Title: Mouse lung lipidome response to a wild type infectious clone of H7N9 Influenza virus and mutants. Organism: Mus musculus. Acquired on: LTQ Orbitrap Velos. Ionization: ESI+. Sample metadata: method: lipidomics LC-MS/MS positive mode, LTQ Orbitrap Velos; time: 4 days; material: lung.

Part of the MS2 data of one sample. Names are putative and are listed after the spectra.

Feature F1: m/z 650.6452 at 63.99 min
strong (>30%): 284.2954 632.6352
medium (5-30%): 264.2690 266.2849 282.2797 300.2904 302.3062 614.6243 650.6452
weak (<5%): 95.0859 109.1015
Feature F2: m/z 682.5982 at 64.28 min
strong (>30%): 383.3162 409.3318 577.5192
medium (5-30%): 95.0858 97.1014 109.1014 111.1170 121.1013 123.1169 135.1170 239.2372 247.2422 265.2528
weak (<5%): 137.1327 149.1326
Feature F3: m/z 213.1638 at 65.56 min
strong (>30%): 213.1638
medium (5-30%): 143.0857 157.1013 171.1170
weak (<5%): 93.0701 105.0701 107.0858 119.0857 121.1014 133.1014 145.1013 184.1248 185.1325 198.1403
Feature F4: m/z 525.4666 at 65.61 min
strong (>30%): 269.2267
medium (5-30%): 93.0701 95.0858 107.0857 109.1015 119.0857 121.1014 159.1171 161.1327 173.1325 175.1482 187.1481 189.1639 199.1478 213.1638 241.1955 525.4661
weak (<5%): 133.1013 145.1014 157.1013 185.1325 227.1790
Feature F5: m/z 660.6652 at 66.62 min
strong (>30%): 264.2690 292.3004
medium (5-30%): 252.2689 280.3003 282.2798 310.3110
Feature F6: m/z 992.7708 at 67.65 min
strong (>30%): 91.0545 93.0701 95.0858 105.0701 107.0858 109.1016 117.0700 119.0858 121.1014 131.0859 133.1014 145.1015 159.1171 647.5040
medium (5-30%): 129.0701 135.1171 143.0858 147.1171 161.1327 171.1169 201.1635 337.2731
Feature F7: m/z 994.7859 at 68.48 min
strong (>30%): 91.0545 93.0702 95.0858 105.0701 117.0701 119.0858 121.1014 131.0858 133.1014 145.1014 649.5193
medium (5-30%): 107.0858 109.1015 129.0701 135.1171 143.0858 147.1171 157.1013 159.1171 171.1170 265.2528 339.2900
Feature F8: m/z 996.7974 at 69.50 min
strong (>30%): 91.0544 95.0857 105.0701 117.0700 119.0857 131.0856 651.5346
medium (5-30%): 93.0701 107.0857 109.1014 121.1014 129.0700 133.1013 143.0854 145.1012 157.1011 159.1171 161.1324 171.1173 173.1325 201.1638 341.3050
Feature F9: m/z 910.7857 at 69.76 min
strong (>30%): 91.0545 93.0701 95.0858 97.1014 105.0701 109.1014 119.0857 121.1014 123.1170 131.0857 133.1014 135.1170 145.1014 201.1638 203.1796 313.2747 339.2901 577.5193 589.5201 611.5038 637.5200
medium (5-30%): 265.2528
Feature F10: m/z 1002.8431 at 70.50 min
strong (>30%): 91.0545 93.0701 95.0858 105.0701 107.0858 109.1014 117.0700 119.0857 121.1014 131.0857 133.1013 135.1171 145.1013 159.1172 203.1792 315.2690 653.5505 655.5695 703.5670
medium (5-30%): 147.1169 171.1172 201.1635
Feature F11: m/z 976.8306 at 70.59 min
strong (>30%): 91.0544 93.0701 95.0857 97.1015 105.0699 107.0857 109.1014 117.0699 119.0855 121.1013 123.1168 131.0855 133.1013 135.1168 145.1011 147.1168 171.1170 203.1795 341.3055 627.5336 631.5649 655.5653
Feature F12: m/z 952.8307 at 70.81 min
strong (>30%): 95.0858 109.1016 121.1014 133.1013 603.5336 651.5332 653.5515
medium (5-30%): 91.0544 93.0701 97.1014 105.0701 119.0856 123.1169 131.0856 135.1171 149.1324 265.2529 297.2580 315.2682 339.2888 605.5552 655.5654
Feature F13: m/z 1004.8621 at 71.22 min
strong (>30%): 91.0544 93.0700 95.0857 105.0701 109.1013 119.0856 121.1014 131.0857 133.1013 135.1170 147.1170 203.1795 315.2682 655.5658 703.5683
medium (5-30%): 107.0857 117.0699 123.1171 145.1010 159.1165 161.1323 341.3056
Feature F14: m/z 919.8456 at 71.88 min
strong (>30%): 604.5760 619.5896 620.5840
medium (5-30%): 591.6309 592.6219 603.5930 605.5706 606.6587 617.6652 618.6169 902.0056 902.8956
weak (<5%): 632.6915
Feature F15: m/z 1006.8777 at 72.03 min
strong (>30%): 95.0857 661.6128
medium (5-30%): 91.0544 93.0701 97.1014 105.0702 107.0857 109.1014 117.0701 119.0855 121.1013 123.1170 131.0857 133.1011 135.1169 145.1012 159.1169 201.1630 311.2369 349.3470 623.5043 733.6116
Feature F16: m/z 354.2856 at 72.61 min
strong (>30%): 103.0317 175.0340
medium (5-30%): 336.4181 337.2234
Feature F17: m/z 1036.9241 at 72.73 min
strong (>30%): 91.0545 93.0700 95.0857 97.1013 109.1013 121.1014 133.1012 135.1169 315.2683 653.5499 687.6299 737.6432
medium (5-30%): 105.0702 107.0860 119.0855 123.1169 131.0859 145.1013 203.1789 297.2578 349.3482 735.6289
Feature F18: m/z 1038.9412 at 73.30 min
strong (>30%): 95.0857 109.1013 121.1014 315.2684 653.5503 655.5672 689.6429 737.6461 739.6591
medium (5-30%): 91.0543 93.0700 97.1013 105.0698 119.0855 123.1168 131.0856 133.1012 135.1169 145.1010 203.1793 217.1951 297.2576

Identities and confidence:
F1 (650.6452): The ion is C42H84NO3+.
Assigned peaks: 95.0859 = C7H11+ | 109.1015 = C8H13+ | 264.2690 = C18H34N+ | 266.2849 = C18H36N+ | 282.2797 = C18H36NO+ | 284.2954 = C18H38NO+ | 300.2904 = C18H38NO2+ | 302.3062 = C18H40NO2+ | 614.6243 = C42H80NO+ (loss of 2 H2O) | 632.6352 = C42H82NO2+ (loss of H2O) | 650.6452 = C42H84NO3+ (precursor)
F2 (682.5982): Ion C41H80NO6+, likely [M+NH4]+ of C41H76O6; structure open. Confidence 1.00.
Assigned peaks: 95.0858 = C7H11+ | 97.1014 = C7H13+ | 109.1014 = C8H13+ | 111.1170 = C8H15+ | 121.1013 = C9H13+ | 123.1169 = C9H15+ | 135.1170 = C10H15+ | 137.1327 = C10H17+ | 149.1326 = C11H17+ | 239.2372 = C16H31O+ | 247.2422 = C18H31+ | 265.2528 = C18H33O+ | 383.3162 = C23H43O4+ | 409.3318 = C25H45O4+ | 577.5192 = C37H69O4+ (loss of C4H11NO2)
F3 (213.1638): The ion is C16H21+.
Assigned peaks: 93.0701 = C7H9+ (loss of C9H12) | 105.0701 = C8H9+ (loss of C8H12) | 107.0858 = C8H11+ (loss of C8H10) | 119.0857 = C9H11+ (loss of C7H10) | 121.1014 = C9H13+ (loss of C7H8) | 133.1014 = C10H13+ (loss of C6H8) | 143.0857 = C11H11+ (loss of C5H10) | 145.1013 = C11H13+ (loss of C5H8) | 157.1013 = C12H13+ (loss of C4H8) | 171.1170 = C13H15+ (loss of C3H6) | 185.1325 = C14H17+ (loss of C2H4) | 198.1403 = C15H18+• | 213.1638 = C16H21+ (precursor)
F4 (525.4666): The ion is C36H61O2+. Class: Prenol lipids.
Assigned peaks: 93.0701 = C7H9+ | 95.0858 = C7H11+ | 107.0857 = C8H11+ | 109.1015 = C8H13+ | 119.0857 = C9H11+ | 121.1014 = C9H13+ | 133.1013 = C10H13+ | 145.1014 = C11H13+ | 157.1013 = C12H13+ | 159.1171 = C12H15+ | 161.1327 = C12H17+ | 173.1325 = C13H17+ | 175.1482 = C13H19+ | 185.1325 = C14H17+ | 187.1481 = C14H19+ | 189.1639 = C14H21+ | 199.1478 = C15H19+ | 213.1638 = C16H21+ | 227.1790 = C17H23+ | 241.1955 = C18H25+ | 269.2267 = C20H29+ | 525.4661 = C36H61O2+ (precursor)
F5 (660.6652): Fragments are those of a ceramide. Mass fits Cer 44:1;O2, C44H87NO3, as [M+H-H2O]+.
Assigned peaks: 252.2689 = C17H34N+ | 264.2690 = C18H34N+ | 280.3003 = C19H38N+ | 282.2798 = C18H36NO+ | 292.3004 = C20H38N+ | 310.3110 = C20H40NO+
F6 (992.7708): Level 3: TG 62:14 | C65H98O6 | [M+NH4]+.
Assigned peaks: 91.0545 = C7H7+ | 93.0701 = C7H9+ | 95.0858 = C7H11+ | 105.0701 = C8H9+ | 107.0858 = C8H11+ | 109.1016 = C8H13+ | 117.0700 = C9H9+ | 119.0858 = C9H11+ | 121.1014 = C9H13+ | 129.0701 = C10H9+ | 131.0859 = C10H11+ | 133.1014 = C10H13+ | 135.1171 = C10H15+ | 143.0858 = C11H11+ | 145.1015 = C11H13+ | 147.1171 = C11H15+ | 159.1171 = C12H15+ | 161.1327 = C12H17+ | 171.1169 = C13H15+ | 201.1635 = C15H21+ | 337.2731 = C21H37O3+ | 647.5040 = C43H67O4+
F7 (994.7859): triacylglycerol; TG 62:13; C65H100O6; [M+NH4]+. Only the total of carbons and double bonds is known.
Assigned peaks: 91.0545 = C7H7+ | 93.0702 = C7H9+ | 95.0858 = C7H11+ | 105.0701 = C8H9+ | 107.0858 = C8H11+ | 109.1015 = C8H13+ | 117.0701 = C9H9+ | 119.0858 = C9H11+ | 121.1014 = C9H13+ | 129.0701 = C10H9+ | 131.0858 = C10H11+ | 133.1014 = C10H13+ | 135.1171 = C10H15+ | 143.0858 = C11H11+ | 145.1014 = C11H13+ | 147.1171 = C11H15+ | 157.1013 = C12H13+ | 159.1171 = C12H15+ | 171.1170 = C13H15+ | 265.2528 = C18H33O+ | 339.2900 = C21H39O3+ | 649.5193 = C43H69O4+
F8 (996.7974): Lipid: TG 62:12 (C65H102O6, [M+NH4]+).
Assigned peaks: 91.0544 = C7H7+ | 93.0701 = C7H9+ | 95.0857 = C7H11+ | 105.0701 = C8H9+ | 107.0857 = C8H11+ | 109.1014 = C8H13+ | 117.0700 = C9H9+ | 119.0857 = C9H11+ | 121.1014 = C9H13+ | 129.0700 = C10H9+ | 131.0856 = C10H11+ | 133.1013 = C10H13+ | 143.0854 = C11H11+ | 145.1012 = C11H13+ | 157.1011 = C12H13+ | 159.1171 = C12H15+ | 161.1324 = C12H17+ | 171.1173 = C13H15+ | 173.1325 = C13H17+ | 201.1638 = C15H21+ | 341.3050 = C21H41O3+ | 651.5346 = C43H71O4+
F9 (910.7857): triacylglycerol; TG 55:6; C58H100O6; [M+NH4]+.
Assigned peaks: 91.0545 = C7H7+ | 93.0701 = C7H9+ | 95.0858 = C7H11+ | 97.1014 = C7H13+ | 105.0701 = C8H9+ | 109.1014 = C8H13+ | 119.0857 = C9H11+ | 121.1014 = C9H13+ | 123.1170 = C9H15+ | 131.0857 = C10H11+ | 133.1014 = C10H13+ | 135.1170 = C10H15+ | 145.1014 = C11H13+ | 201.1638 = C15H21+ | 203.1796 = C15H23+ | 265.2528 = C18H33O+ | 313.2747 = C19H37O3+ | 339.2901 = C21H39O3+ | 577.5193 = C37H69O4+ | 589.5201 = C38H69O4+ | 611.5038 = C40H67O4+ | 637.5200 = C42H69O4+
F10 (1002.8431): The ion is C65H112NO6+. Confidence 0.99.
Assigned peaks: 91.0545 = C7H7+ | 93.0701 = C7H9+ | 95.0858 = C7H11+ | 105.0701 = C8H9+ | 107.0858 = C8H11+ | 109.1014 = C8H13+ | 117.0700 = C9H9+ | 119.0857 = C9H11+ | 121.1014 = C9H13+ | 131.0857 = C10H11+ | 133.1013 = C10H13+ | 135.1171 = C10H15+ | 145.1013 = C11H13+ | 147.1169 = C11H15+ | 159.1172 = C12H15+ | 171.1172 = C13H15+ | 201.1635 = C15H21+ | 203.1792 = C15H23+ | 315.2690 = C22H35O+ | 653.5505 = C43H73O4+ | 703.5670 = C47H75O4+
F11 (976.8306): [M+NH4]+ of TG 60:8, C63H106O6 (rule-based lipid annotation). Sum composition; the individual chains are not resolved.
Assigned peaks: 91.0544 = C7H7+ | 93.0701 = C7H9+ | 95.0857 = C7H11+ | 97.1015 = C7H13+ | 105.0699 = C8H9+ | 107.0857 = C8H11+ | 109.1014 = C8H13+ | 117.0699 = C9H9+ | 119.0855 = C9H11+ | 121.1013 = C9H13+ | 123.1168 = C9H15+ | 131.0855 = C10H11+ | 133.1013 = C10H13+ | 135.1168 = C10H15+ | 145.1011 = C11H13+ | 147.1168 = C11H15+ | 171.1170 = C13H15+ | 203.1795 = C15H23+ | 341.3055 = C21H41O3+ | 627.5336 = C41H71O4+ | 631.5649 = C41H75O4+ | 655.5653 = C43H75O4+
F12 (952.8307): The ion is C61H110NO6+. Class: Glycerolipids. Confidence 1.00.
Assigned peaks: 91.0544 = C7H7+ | 93.0701 = C7H9+ | 95.0858 = C7H11+ | 97.1014 = C7H13+ | 105.0701 = C8H9+ | 109.1016 = C8H13+ | 119.0856 = C9H11+ | 121.1014 = C9H13+ | 123.1169 = C9H15+ | 131.0856 = C10H11+ | 133.1013 = C10H13+ | 135.1171 = C10H15+ | 149.1324 = C11H17+ | 265.2529 = C18H33O+ | 297.2580 = C22H33+ | 315.2682 = C22H35O+ | 339.2888 = C21H39O3+ | 603.5336 = C39H71O4+ | 605.5552 = C42H71NO+• | 651.5332 = C43H71O4+ | 653.5515 = C43H73O4+ | 655.5654 = C43H75O4+
F13 (1004.8621): [M+NH4]+ of TG 62:8, C65H110O6 (rule-based lipid annotation).
Assigned peaks: 91.0544 = C7H7+ | 93.0700 = C7H9+ | 95.0857 = C7H11+ | 105.0701 = C8H9+ | 107.0857 = C8H11+ | 109.1013 = C8H13+ | 117.0699 = C9H9+ | 119.0856 = C9H11+ | 121.1014 = C9H13+ | 123.1171 = C9H15+ | 131.0857 = C10H11+ | 133.1013 = C10H13+ | 135.1170 = C10H15+ | 145.1010 = C11H13+ | 147.1170 = C11H15+ | 159.1165 = C12H15+ | 161.1323 = C12H17+ | 203.1795 = C15H23+ | 315.2682 = C22H35O+ | 341.3056 = C21H41O3+ | 655.5658 = C43H75O4+ | 703.5683 = C47H75O4+
F14 (919.8456): The ion is C57H111N2O6+. This ion alone may not settle the call.
Assigned peaks: 606.6587 = C41H84NO+ | 618.6169 = C41H80NO2+
F15 (1006.8777): [M+NH4]+ of TG 62:7, C65H112O6 (rule-based lipid annotation).
Assigned peaks: 91.0544 = C7H7+ | 93.0701 = C7H9+ | 95.0857 = C7H11+ | 97.1014 = C7H13+ | 105.0702 = C8H9+ | 107.0857 = C8H11+ | 109.1014 = C8H13+ | 117.0701 = C9H9+ | 119.0855 = C9H11+ | 121.1013 = C9H13+ | 123.1170 = C9H15+ | 131.0857 = C10H11+ | 133.1011 = C10H13+ | 135.1169 = C10H15+ | 145.1012 = C11H13+ | 159.1169 = C12H15+ | 311.2369 = C22H31O+ | 349.3470 = C24H45O+ | 623.5043 = C41H67O4+ | 661.6128 = C43H81O4+ | 733.6116 = C49H81O4+
F16 (354.2856): No confident match or formula.
F17 (1036.9241): Ion C67H122NO6+, likely [M+NH4]+ of C67H118O6; structure open. Confidence 0.96.
Assigned peaks: 91.0545 = C7H7+ | 93.0700 = C7H9+ | 95.0857 = C7H11+ | 97.1013 = C7H13+ | 105.0702 = C8H9+ | 107.0860 = C8H11+ | 109.1013 = C8H13+ | 119.0855 = C9H11+ | 121.1014 = C9H13+ | 123.1169 = C9H15+ | 131.0859 = C10H11+ | 133.1012 = C10H13+ | 135.1169 = C10H15+ | 145.1013 = C11H13+ | 203.1789 = C15H23+ | 297.2578 = C22H33+ | 315.2683 = C22H35O+ | 349.3482 = C24H45O+ | 653.5499 = C43H73O4+ | 687.6299 = C45H83O4+ | 735.6289 = C49H83O4+ | 737.6432 = C49H85O4+
F18 (1038.9412): Ion C67H124NO6+, likely [M+NH4]+ of C67H120O6; structure open. Class: Glycerolipids.
Assigned peaks: 91.0543 = C7H7+ | 93.0700 = C7H9+ | 95.0857 = C7H11+ | 97.1013 = C7H13+ | 105.0698 = C8H9+ | 109.1013 = C8H13+ | 119.0855 = C9H11+ | 121.1014 = C9H13+ | 123.1168 = C9H15+ | 131.0856 = C10H11+ | 133.1012 = C10H13+ | 135.1169 = C10H15+ | 145.1010 = C11H13+ | 203.1793 = C15H23+ | 217.1951 = C16H25+ | 297.2576 = C22H33+ | 315.2684 = C22H35O+ | 653.5503 = C43H73O4+ | 655.5672 = C43H75O4+ | 689.6429 = C45H85O4+ | 737.6461 = C49H85O4+ | 739.6591 = C49H87O4+
